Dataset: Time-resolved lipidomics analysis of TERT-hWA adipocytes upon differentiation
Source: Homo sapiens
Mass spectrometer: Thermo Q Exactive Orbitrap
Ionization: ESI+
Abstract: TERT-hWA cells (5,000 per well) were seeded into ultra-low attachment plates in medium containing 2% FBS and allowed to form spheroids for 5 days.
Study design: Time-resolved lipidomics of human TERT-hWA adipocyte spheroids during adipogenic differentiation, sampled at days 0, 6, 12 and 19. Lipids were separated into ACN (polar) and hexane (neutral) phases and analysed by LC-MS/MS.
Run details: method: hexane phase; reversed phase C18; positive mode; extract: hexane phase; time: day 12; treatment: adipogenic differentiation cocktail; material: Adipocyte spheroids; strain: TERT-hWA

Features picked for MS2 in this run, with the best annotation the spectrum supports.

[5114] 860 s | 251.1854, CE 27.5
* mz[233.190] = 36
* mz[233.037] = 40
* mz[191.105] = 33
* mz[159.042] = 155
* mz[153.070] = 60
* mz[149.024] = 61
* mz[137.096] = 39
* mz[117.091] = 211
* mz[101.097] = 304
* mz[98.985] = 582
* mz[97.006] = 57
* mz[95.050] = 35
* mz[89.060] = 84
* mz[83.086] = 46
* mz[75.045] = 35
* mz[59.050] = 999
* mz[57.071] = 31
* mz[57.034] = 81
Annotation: Ion C12H27O5+, likely [M+H]+ of C12H26O5; structure open. Class: Organooxygen compounds. Confidence 0.98.
Chance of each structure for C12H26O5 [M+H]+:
  Tetrapropylene glycol, CC(O)COC(C)COC(C)COC(C)CO 0.31
  1-[2-[2-(2-hydroxypropoxy)propoxy]propoxy]propan-2-ol, CC(O)COCC(C)OCC(C)OCC(C)O 0.06
  3-[3-[3-(3-hydroxypropoxy)propoxy]propoxy]propan-1-ol, OCCCOCCCOCCCOCCCO 0.05
  CC(O)COC(C)COCC(C)OCC(C)O 0.03
  other 0.55
Peak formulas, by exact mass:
  57.034 C3H5O+
  59.050 C3H7O+
  83.086 C6H11+
  89.060 C4H9O2+
  101.097 C6H13O+
  117.091 C6H13O2+

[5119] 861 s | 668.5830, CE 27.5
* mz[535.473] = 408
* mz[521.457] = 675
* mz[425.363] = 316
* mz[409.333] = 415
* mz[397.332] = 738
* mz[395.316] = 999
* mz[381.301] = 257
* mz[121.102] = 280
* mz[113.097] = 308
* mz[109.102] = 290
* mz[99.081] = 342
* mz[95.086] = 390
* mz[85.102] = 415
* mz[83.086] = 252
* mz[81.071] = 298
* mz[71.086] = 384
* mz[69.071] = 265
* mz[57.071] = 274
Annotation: [M+NH4]+ of TG 37:1, C40H74O6 (rule-based lipid annotation).
Peak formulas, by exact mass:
  57.071 C4H9+
  69.071 C5H9+
  71.086 C5H11+
  81.071 C6H9+
  83.086 C6H11+
  85.102 C6H13+
  95.086 C7H11+
  99.081 C6H11O+
  109.102 C8H13+
  113.097 C7H13O+
  121.102 C9H13+
  381.301 C23H41O4+
  395.316 C24H43O4+
  397.332 C24H45O4+
  409.333 C25H45O4+
  425.363 C26H49O4+
  521.457 C33H61O4+
  535.473 C34H63O4+

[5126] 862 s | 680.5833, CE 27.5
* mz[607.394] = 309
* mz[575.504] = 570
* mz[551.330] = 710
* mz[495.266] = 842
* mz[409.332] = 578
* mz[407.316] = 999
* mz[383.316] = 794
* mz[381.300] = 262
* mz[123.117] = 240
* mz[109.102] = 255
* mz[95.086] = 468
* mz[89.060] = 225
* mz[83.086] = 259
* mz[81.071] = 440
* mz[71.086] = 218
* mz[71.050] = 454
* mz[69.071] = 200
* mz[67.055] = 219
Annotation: Level 3: TG 38:2 | C41H74O6 | [M+NH4]+.
Peak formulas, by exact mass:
  67.055 C5H7+
  69.071 C5H9+
  71.050 C4H7O+
  71.086 C5H11+
  81.071 C6H9+
  83.086 C6H11+
  95.086 C7H11+
  109.102 C8H13+
  123.117 C9H15+
  381.300 C23H41O4+
  383.316 C23H43O4+
  407.316 C25H43O4+
  409.332 C25H45O4+
  575.504 C37H67O4+

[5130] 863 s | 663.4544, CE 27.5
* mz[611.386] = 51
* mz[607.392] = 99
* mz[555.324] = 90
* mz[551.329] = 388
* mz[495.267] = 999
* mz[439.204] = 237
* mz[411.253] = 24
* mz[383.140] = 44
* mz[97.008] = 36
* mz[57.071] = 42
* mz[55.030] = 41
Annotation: [M+H]+, C42H63O4P, CC(C)(C)c1ccc(OP(=O)(Oc2ccc(C(C)(C)C)cc2C(C)(C)C)Oc2ccc(C(C)(C)C)cc2C(C)(C)C)c(C(C)(C)C)c1, Tris(2,4-di-tert-butylphenyl)phosphate [level 2]. (Organic phosphoric acids and derivatives).
Peak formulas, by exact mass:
  439.204 C26H32O4P+
  495.267 C30H40O4P+
  551.329 C34H48O4P+
  607.392 C38H56O4P+ loss of C4H8

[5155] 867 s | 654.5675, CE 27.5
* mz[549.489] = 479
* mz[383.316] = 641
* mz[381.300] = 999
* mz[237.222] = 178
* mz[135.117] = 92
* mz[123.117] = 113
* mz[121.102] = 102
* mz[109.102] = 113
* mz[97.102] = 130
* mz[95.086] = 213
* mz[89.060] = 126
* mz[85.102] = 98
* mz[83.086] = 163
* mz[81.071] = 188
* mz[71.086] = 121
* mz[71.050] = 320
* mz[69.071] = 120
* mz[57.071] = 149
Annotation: Ion C39H76NO6+, likely [M+NH4]+ of C39H72O6; structure open. Class: Glycerolipids. Confidence 0.98.
Peak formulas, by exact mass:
  57.071 C4H9+
  69.071 C5H9+
  71.050 C4H7O+
  71.086 C5H11+
  81.071 C6H9+
  83.086 C6H11+
  85.102 C6H13+
  95.086 C7H11+
  97.102 C7H13+
  109.102 C8H13+
  121.102 C9H13+
  123.117 C9H15+
  135.117 C10H15+
  237.222 C16H29O+
  381.300 C23H41O4+
  383.316 C23H43O4+
  549.489 C35H65O4+

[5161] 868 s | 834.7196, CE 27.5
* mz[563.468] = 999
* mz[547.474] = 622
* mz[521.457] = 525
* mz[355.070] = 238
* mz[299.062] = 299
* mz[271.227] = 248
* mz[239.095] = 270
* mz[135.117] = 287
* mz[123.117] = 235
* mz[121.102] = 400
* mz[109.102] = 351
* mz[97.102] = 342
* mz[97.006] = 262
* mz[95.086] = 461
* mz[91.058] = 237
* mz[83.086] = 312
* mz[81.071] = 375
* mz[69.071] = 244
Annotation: Ion formula C51H96NO7+; adduct and structure open. Confidence 0.91.
Peak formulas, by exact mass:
  69.071 C5H9+
  81.071 C6H9+
  83.086 C6H11+
  95.086 C7H11+
  97.102 C7H13+
  109.102 C8H13+
  121.102 C9H13+
  123.117 C9H15+
  135.117 C10H15+
  239.095 C15H13NO2+•
  271.227 C16H31O3+
  521.457 C33H61O4+
  547.474 C35H63O4+
  563.468 C35H63O5+

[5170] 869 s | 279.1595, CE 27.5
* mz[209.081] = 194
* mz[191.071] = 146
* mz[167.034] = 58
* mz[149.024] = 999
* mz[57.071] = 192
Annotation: Ion C16H23O4+, likely [M+H]+ of C16H22O4; structure open. Class: Benzene and substituted derivatives. Confidence 0.96.
Chance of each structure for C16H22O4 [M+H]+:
  2-O-pentan-2-yl 1-O-propyl benzene-1,2-dicarboxylate, CCCOC(=O)c1ccccc1C(=O)OC(C)CCC 0.06
  Dibutyl phthalate, CCCCOC(=O)c1ccccc1C(=O)OCCCC 0.04
  Diisobutyl phthalate, CC(C)COC(=O)c1ccccc1C(=O)OCC(C)C 0.03
  other 0.87
Peak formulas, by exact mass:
  57.071 C4H9+
  149.024 C8H5O3+
  167.034 C8H7O4+
  191.071 C11H11O3+ loss of C5H12O
  209.081 C11H13O4+ loss of C5H10

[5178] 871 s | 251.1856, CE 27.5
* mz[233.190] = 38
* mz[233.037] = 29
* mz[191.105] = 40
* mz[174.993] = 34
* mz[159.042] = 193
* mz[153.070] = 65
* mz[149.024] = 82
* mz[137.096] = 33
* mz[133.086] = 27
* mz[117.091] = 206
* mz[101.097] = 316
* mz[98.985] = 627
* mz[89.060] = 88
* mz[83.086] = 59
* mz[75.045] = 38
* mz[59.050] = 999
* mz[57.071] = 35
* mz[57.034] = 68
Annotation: Ion C12H27O5+, likely [M+H]+ of C12H26O5; structure open. Class: Organooxygen compounds. Confidence 0.98.
Chance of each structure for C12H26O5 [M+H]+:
  Tetrapropylene glycol, CC(O)COC(C)COC(C)COC(C)CO 0.31
  1-[2-[2-(2-hydroxypropoxy)propoxy]propoxy]propan-2-ol, CC(O)COCC(C)OCC(C)OCC(C)O 0.06
  3-[3-[3-(3-hydroxypropoxy)propoxy]propoxy]propan-1-ol, OCCCOCCCOCCCOCCCO 0.05
  CC(O)COC(C)COCC(C)OCC(C)O 0.03
  other 0.55
Peak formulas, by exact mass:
  57.034 C3H5O+
  59.050 C3H7O+
  83.086 C6H11+
  89.060 C4H9O2+
  101.097 C6H13O+
  117.091 C6H13O2+

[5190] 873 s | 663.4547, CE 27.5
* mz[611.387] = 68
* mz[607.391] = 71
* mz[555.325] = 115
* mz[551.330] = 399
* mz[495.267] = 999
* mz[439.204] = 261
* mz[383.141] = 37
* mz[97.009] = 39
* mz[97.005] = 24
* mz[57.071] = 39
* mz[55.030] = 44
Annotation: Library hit: Tris(2,4-di-tert-butylphenyl)phosphate; C42H63O4P; [M+H]+; C(C)(C)(C)c1cc(C(C)(C)C)ccc1OP(=O)(Oc1ccc(C(C)(C)C)cc1C(C)(C)C)Oc1ccc(C(C)(C)C)cc1C(C)(C)C. Regioisomers cannot be ruled out by MS2.
Peak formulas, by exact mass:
  383.141 C22H24O4P+
  439.204 C26H32O4P+
  495.267 C30H40O4P+
  551.330 C34H48O4P+

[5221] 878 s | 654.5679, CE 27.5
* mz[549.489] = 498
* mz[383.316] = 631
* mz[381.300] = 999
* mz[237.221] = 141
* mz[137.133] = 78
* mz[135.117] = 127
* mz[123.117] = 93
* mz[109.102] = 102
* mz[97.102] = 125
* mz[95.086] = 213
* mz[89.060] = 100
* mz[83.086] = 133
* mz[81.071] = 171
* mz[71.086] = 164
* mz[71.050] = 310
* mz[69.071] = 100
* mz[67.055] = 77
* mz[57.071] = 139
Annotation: Lipid: TG 36:1 (C39H72O6, [M+NH4]+). Only the total of carbons and double bonds is known.
Peak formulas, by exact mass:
  57.071 C4H9+
  67.055 C5H7+
  69.071 C5H9+
  71.050 C4H7O+
  71.086 C5H11+
  81.071 C6H9+
  83.086 C6H11+
  95.086 C7H11+
  97.102 C7H13+
  109.102 C8H13+
  123.117 C9H15+
  135.117 C10H15+
  137.133 C10H17+
  237.221 C16H29O+
  381.300 C23H41O4+
  383.316 C23H43O4+
  549.489 C35H65O4+

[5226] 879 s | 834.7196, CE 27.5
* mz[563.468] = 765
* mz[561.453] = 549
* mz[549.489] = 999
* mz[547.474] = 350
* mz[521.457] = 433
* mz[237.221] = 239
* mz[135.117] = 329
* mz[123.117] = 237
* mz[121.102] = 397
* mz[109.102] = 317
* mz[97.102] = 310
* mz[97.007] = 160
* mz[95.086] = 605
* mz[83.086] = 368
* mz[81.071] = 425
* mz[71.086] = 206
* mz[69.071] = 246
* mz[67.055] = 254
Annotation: Ion formula C51H96NO7+; adduct and structure open. Class: Glycerolipids. Confidence 0.94.
Peak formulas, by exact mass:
  67.055 C5H7+
  69.071 C5H9+
  71.086 C5H11+
  81.071 C6H9+
  83.086 C6H11+
  95.086 C7H11+
  97.102 C7H13+
  109.102 C8H13+
  121.102 C9H13+
  123.117 C9H15+
  135.117 C10H15+
  237.221 C16H29O+
  521.457 C33H61O4+
  547.474 C35H63O4+
  549.489 C35H65O4+
  561.453 C35H61O5+
  563.468 C35H63O5+

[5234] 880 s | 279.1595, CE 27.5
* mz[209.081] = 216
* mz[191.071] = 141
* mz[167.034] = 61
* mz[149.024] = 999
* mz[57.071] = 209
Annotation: Ion C16H23O4+, likely [M+H]+ of C16H22O4; structure open. Class: Benzene and substituted derivatives. Confidence 0.96.
Chance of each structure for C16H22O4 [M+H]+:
  2-O-pentan-2-yl 1-O-propyl benzene-1,2-dicarboxylate, CCCOC(=O)c1ccccc1C(=O)OC(C)CCC 0.06
  Dibutyl phthalate, CCCCOC(=O)c1ccccc1C(=O)OCCCC 0.04
  Diisobutyl phthalate, CC(C)COC(=O)c1ccccc1C(=O)OCC(C)C 0.03
  other 0.87
Peak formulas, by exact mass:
  57.071 C4H9+
  149.024 C8H5O3+
  167.034 C8H7O4+
  191.071 C11H11O3+ loss of C5H12O
  209.081 C11H13O4+ loss of C5H10

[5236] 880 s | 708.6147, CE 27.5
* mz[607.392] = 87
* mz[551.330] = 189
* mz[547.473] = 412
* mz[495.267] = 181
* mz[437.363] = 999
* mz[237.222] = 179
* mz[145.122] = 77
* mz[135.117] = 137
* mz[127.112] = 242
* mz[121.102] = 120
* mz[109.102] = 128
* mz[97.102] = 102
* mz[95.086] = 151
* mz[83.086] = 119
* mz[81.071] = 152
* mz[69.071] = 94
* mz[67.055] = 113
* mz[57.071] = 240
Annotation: Level 3: TG 40:2 | C43H78O6 | [M+NH4]+. Sum composition; the individual chains are not resolved.
Peak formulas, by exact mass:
  57.071 C4H9+
  67.055 C5H7+
  69.071 C5H9+
  81.071 C6H9+
  83.086 C6H11+
  95.086 C7H11+
  97.102 C7H13+
  109.102 C8H13+
  121.102 C9H13+
  127.112 C8H15O+
  135.117 C10H15+
  145.122 C8H17O2+
  237.222 C16H29O+
  437.363 C27H49O4+
  547.473 C35H63O4+

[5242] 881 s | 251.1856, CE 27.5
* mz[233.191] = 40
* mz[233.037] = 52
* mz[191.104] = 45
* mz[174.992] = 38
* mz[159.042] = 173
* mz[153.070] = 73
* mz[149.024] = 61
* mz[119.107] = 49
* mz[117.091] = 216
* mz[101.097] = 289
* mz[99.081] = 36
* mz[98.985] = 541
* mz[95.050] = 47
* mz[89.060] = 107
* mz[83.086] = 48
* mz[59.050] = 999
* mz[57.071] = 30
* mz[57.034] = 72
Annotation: Ion C12H27O5+, likely [M+H]+ of C12H26O5; structure open. Confidence 0.98.
Chance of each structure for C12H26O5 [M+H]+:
  Tetrapropylene glycol, CC(O)COC(C)COC(C)COC(C)CO 0.31
  1-[2-[2-(2-hydroxypropoxy)propoxy]propoxy]propan-2-ol, CC(O)COCC(C)OCC(C)OCC(C)O 0.06
  3-[3-[3-(3-hydroxypropoxy)propoxy]propoxy]propan-1-ol, OCCCOCCCOCCCOCCCO 0.05
  CC(O)COC(C)COCC(C)OCC(C)O 0.03
  other 0.55
Peak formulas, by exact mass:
  57.034 C3H5O+
  59.050 C3H7O+
  83.086 C6H11+
  89.060 C4H9O2+
  95.050 C6H7O+
  101.097 C6H13O+
  117.091 C6H13O2+
  119.107 C6H15O2+

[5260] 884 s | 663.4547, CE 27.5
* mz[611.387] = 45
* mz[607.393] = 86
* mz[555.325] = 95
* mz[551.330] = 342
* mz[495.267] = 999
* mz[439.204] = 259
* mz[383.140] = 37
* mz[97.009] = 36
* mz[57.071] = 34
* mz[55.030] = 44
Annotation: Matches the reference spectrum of Tris(2,4-di-tert-butylphenyl)phosphate. Formula C42H63O4P, ion [M+H]+, structure CC(C)(C)c1ccc(OP(=O)(Oc2ccc(C(C)(C)C)cc2C(C)(C)C)Oc2ccc(C(C)(C)C)cc2C(C)(C)C)c(C(C)(C)C)c1.
Peak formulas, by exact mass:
  439.204 C26H32O4P+
  495.267 C30H40O4P+
  551.330 C34H48O4P+
  607.393 C38H56O4P+ loss of C4H8

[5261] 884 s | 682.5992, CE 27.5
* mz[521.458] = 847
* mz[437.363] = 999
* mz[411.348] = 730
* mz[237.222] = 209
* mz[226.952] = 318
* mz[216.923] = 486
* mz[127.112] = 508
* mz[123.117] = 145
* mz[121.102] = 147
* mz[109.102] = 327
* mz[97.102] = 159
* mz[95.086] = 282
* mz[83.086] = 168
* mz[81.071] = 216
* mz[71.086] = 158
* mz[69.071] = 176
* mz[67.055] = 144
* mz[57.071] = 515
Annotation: Level 3: TG 38:1 | C41H76O6 | [M+NH4]+.
Peak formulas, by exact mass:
  57.071 C4H9+
  67.055 C5H7+
  69.071 C5H9+
  71.086 C5H11+
  81.071 C6H9+
  83.086 C6H11+
  95.086 C7H11+
  97.102 C7H13+
  109.102 C8H13+
  121.102 C9H13+
  123.117 C9H15+
  127.112 C8H15O+
  237.222 C16H29O+
  411.348 C25H47O4+
  437.363 C27H49O4+
  521.458 C33H61O4+

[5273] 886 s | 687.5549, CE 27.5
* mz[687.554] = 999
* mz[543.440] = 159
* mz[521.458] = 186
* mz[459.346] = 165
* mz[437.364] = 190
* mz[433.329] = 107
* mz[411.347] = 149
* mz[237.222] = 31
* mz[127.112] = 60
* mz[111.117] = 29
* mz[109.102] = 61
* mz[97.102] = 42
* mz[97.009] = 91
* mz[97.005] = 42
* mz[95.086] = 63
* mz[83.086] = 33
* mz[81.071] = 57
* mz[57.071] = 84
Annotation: Tentative composition C41H76NaO6+.
Peak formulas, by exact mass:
  57.071 C4H9+
  81.071 C6H9+
  83.086 C6H11+
  95.086 C7H11+
  97.102 C7H13+
  109.102 C8H13+
  111.117 C8H15+
  127.112 C8H15O+
  237.222 C16H29O+
  433.329 C25H46NaO4+
  459.346 C27H48NaO4+
  543.440 C33H60NaO4+
  687.554 C41H76NaO6+ precursor

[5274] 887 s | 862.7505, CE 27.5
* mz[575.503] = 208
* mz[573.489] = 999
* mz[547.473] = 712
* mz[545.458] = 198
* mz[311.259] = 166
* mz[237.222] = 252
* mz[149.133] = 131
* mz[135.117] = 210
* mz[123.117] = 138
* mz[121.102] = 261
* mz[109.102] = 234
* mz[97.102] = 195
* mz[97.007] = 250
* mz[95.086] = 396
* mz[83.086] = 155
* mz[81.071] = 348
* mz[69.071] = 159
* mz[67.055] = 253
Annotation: Tentative composition C53H100NO7+.
Peak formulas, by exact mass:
  67.055 C5H7+
  69.071 C5H9+
  81.071 C6H9+
  83.086 C6H11+
  95.086 C7H11+
  97.102 C7H13+
  109.102 C8H13+
  121.102 C9H13+
  123.117 C9H15+
  135.117 C10H15+
  149.133 C11H17+
  237.222 C16H29O+
  311.259 C19H35O3+
  545.458 C35H61O4+
  547.473 C35H63O4+
  573.489 C37H65O4+

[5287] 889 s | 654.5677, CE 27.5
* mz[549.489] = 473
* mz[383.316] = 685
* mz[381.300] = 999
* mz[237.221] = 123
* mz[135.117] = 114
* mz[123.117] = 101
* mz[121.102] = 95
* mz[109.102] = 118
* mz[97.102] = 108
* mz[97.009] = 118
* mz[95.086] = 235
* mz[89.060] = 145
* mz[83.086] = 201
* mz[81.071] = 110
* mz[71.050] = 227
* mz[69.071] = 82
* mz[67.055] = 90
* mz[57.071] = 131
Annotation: Level 3: TG 36:1 | C39H72O6 | [M+NH4]+.
Peak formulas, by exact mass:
  57.071 C4H9+
  67.055 C5H7+
  69.071 C5H9+
  71.050 C4H7O+
  81.071 C6H9+
  83.086 C6H11+
  95.086 C7H11+
  97.102 C7H13+
  109.102 C8H13+
  121.102 C9H13+
  123.117 C9H15+
  135.117 C10H15+
  237.221 C16H29O+
  381.300 C23H41O4+
  383.316 C23H43O4+
  549.489 C35H65O4+

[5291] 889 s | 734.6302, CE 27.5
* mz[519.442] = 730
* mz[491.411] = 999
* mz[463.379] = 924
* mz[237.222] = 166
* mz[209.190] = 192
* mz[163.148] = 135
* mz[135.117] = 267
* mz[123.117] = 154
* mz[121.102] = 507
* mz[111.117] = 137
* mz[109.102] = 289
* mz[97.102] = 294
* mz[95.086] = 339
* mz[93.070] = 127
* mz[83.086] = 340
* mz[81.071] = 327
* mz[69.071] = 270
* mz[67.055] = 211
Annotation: triacylglycerol; TG 42:3; C45H80O6; [M+NH4]+.
Peak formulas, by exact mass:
  67.055 C5H7+
  69.071 C5H9+
  81.071 C6H9+
  83.086 C6H11+
  93.070 C7H9+
  95.086 C7H11+
  97.102 C7H13+
  109.102 C8H13+
  111.117 C8H15+
  121.102 C9H13+
  123.117 C9H15+
  135.117 C10H15+
  163.148 C12H19+
  209.190 C14H25O+
  237.222 C16H29O+
  463.379 C29H51O4+
  491.411 C31H55O4+
  519.442 C33H59O4+

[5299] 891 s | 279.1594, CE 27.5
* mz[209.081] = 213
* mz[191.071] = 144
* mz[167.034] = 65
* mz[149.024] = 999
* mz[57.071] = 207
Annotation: Ion C16H23O4+, likely [M+H]+ of C16H22O4; structure open. Class: Benzene and substituted derivatives. Confidence 0.96.
Chance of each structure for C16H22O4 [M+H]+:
  2-O-pentan-2-yl 1-O-propyl benzene-1,2-dicarboxylate, CCCOC(=O)c1ccccc1C(=O)OC(C)CCC 0.06
  Dibutyl phthalate, CCCCOC(=O)c1ccccc1C(=O)OCCCC 0.04
  Diisobutyl phthalate, CC(C)COC(=O)c1ccccc1C(=O)OCC(C)C 0.03
  other 0.87
Peak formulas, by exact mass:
  57.071 C4H9+
  149.024 C8H5O3+
  167.034 C8H7O4+
  191.071 C11H11O3+ loss of C5H12O
  209.081 C11H13O4+ loss of C5H10

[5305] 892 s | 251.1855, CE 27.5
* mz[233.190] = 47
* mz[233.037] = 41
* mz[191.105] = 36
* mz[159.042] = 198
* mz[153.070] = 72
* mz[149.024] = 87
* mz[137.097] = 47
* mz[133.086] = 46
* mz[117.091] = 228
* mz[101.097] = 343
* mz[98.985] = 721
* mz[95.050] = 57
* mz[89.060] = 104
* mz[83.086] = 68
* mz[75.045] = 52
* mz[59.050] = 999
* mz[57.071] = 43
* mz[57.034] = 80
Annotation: Ion C12H27O5+, likely [M+H]+ of C12H26O5; structure open. Class: Organooxygen compounds. Confidence 0.98.
Chance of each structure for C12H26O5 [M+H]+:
  Tetrapropylene glycol, CC(O)COC(C)COC(C)COC(C)CO 0.31
  1-[2-[2-(2-hydroxypropoxy)propoxy]propoxy]propan-2-ol, CC(O)COCC(C)OCC(C)OCC(C)O 0.06
  3-[3-[3-(3-hydroxypropoxy)propoxy]propoxy]propan-1-ol, OCCCOCCCOCCCOCCCO 0.05
  CC(O)COC(C)COCC(C)OCC(C)O 0.03
  other 0.55
Peak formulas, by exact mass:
  57.034 C3H5O+
  57.071 C4H9+
  59.050 C3H7O+
  75.045 C3H7O2+
  83.086 C6H11+
  89.060 C4H9O2+
  95.050 C6H7O+
  101.097 C6H13O+
  117.091 C6H13O2+
  133.086 C6H13O3+
  137.097 C9H13O+

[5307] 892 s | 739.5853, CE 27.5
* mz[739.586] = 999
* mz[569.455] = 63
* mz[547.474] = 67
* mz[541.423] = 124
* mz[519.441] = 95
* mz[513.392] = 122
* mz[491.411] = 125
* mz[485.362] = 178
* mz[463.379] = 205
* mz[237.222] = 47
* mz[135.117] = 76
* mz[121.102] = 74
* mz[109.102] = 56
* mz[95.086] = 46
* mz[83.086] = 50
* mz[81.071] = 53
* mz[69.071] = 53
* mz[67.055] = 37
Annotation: Ion C45H80NaO6+, likely [M+Na]+ of C45H80O6; structure open. Class: Glycerolipids. Confidence 0.97.
Peak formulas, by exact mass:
  67.055 C5H7+
  69.071 C5H9+
  81.071 C6H9+
  83.086 C6H11+
  95.086 C7H11+
  109.102 C8H13+
  121.102 C9H13+
  135.117 C10H15+
  237.222 C16H29O+
  485.362 C29H50NaO4+
  513.392 C31H54NaO4+
  541.423 C33H58NaO4+
  569.455 C35H62NaO4+
  739.586 C45H80NaO6+ precursor

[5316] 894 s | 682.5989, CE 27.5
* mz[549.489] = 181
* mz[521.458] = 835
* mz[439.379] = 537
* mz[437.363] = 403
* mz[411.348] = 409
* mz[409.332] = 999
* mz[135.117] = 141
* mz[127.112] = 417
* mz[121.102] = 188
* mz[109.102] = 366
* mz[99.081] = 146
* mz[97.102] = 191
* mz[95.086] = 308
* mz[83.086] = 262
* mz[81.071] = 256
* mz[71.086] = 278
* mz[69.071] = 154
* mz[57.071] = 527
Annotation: triacylglycerol; TG 38:1; C41H76O6; [M+NH4]+. Only the total of carbons and double bonds is known.
Peak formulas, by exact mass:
  57.071 C4H9+
  69.071 C5H9+
  71.086 C5H11+
  81.071 C6H9+
  83.086 C6H11+
  95.086 C7H11+
  97.102 C7H13+
  99.081 C6H11O+
  109.102 C8H13+
  121.102 C9H13+
  127.112 C8H15O+
  135.117 C10H15+
  409.332 C25H45O4+
  411.348 C25H47O4+
  437.363 C27H49O4+
  439.379 C27H51O4+
  521.458 C33H61O4+
  549.489 C35H65O4+

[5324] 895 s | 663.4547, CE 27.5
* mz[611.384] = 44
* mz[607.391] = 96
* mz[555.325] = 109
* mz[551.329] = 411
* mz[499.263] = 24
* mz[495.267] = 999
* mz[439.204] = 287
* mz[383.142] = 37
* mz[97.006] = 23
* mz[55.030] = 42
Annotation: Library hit: Tris(2,4-di-tert-butylphenyl)phosphate; C42H63O4P; [M+H]+; CC(C)(C)c1ccc(OP(=O)(Oc2ccc(C(C)(C)C)cc2C(C)(C)C)Oc2ccc(C(C)(C)C)cc2C(C)(C)C)c(C(C)(C)C)c1. (Organic acids and derivatives > Organic phosphoric acids and derivatives).
Peak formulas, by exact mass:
  383.142 C22H24O4P+
  439.204 C26H32O4P+
  495.267 C30H40O4P+
  551.329 C34H48O4P+
  607.391 C38H56O4P+ loss of C4H8

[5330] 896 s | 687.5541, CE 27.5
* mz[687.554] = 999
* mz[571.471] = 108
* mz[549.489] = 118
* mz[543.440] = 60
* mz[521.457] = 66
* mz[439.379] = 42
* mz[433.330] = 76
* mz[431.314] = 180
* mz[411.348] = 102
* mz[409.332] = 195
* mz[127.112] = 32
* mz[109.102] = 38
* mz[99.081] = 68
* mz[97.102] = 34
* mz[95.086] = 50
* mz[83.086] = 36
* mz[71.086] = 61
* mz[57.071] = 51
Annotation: Ion C41H76NaO6+, likely [M+Na]+ of C41H76O6; structure open. Confidence 0.98.
Peak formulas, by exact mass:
  57.071 C4H9+
  71.086 C5H11+
  83.086 C6H11+
  95.086 C7H11+
  97.102 C7H13+
  99.081 C6H11O+
  109.102 C8H13+
  127.112 C8H15O+
  431.314 C25H44NaO4+
  433.330 C25H46NaO4+
  543.440 C33H60NaO4+
  571.471 C35H64NaO4+
  687.554 C41H76NaO6+ precursor

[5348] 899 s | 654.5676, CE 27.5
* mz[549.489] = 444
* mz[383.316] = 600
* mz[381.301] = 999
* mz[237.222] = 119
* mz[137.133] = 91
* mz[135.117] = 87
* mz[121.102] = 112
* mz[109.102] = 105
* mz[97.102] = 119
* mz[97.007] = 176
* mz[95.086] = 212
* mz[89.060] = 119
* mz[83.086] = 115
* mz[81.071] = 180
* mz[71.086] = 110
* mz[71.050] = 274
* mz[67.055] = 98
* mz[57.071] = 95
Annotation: Ion C39H76NO6+, likely [M+NH4]+ of C39H72O6; structure open. Class: Glycerolipids. Confidence 0.98.
Peak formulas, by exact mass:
  57.071 C4H9+
  67.055 C5H7+
  71.050 C4H7O+
  71.086 C5H11+
  81.071 C6H9+
  83.086 C6H11+
  95.086 C7H11+
  97.102 C7H13+
  109.102 C8H13+
  121.102 C9H13+
  135.117 C10H15+
  137.133 C10H17+
  237.222 C16H29O+
  381.301 C23H41O4+
  383.316 C23H43O4+
  549.489 C35H65O4+

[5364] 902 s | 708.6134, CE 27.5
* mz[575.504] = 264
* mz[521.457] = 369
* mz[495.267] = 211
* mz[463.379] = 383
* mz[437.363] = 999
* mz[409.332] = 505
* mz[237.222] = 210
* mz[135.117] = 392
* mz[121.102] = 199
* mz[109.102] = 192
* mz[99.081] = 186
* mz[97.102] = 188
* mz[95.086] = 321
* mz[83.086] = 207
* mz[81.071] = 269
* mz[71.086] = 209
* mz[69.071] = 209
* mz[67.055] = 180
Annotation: [M+NH4]+ of TG 40:2, C43H78O6 (rule-based lipid annotation).
Peak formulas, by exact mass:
  67.055 C5H7+
  69.071 C5H9+
  71.086 C5H11+
  81.071 C6H9+
  83.086 C6H11+
  95.086 C7H11+
  97.102 C7H13+
  99.081 C6H11O+
  109.102 C8H13+
  121.102 C9H13+
  135.117 C10H15+
  237.222 C16H29O+
  409.332 C25H45O4+
  437.363 C27H49O4+
  463.379 C29H51O4+
  521.457 C33H61O4+
  575.504 C37H67O4+

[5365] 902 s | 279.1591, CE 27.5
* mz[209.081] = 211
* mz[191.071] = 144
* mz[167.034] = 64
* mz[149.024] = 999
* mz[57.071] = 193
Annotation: Ion C16H23O4+, likely [M+H]+ of C16H22O4; structure open. Class: Benzene and substituted derivatives. Confidence 0.96.
Chance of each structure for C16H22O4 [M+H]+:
  2-O-pentan-2-yl 1-O-propyl benzene-1,2-dicarboxylate, CCCOC(=O)c1ccccc1C(=O)OC(C)CCC 0.06
  Dibutyl phthalate, CCCCOC(=O)c1ccccc1C(=O)OCCCC 0.04
  Diisobutyl phthalate, CC(C)COC(=O)c1ccccc1C(=O)OCC(C)C 0.03
  other 0.87
Peak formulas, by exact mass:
  57.071 C4H9+
  149.024 C8H5O3+
  167.034 C8H7O4+
  191.071 C11H11O3+ loss of C5H12O
  209.081 C11H13O4+ loss of C5H10
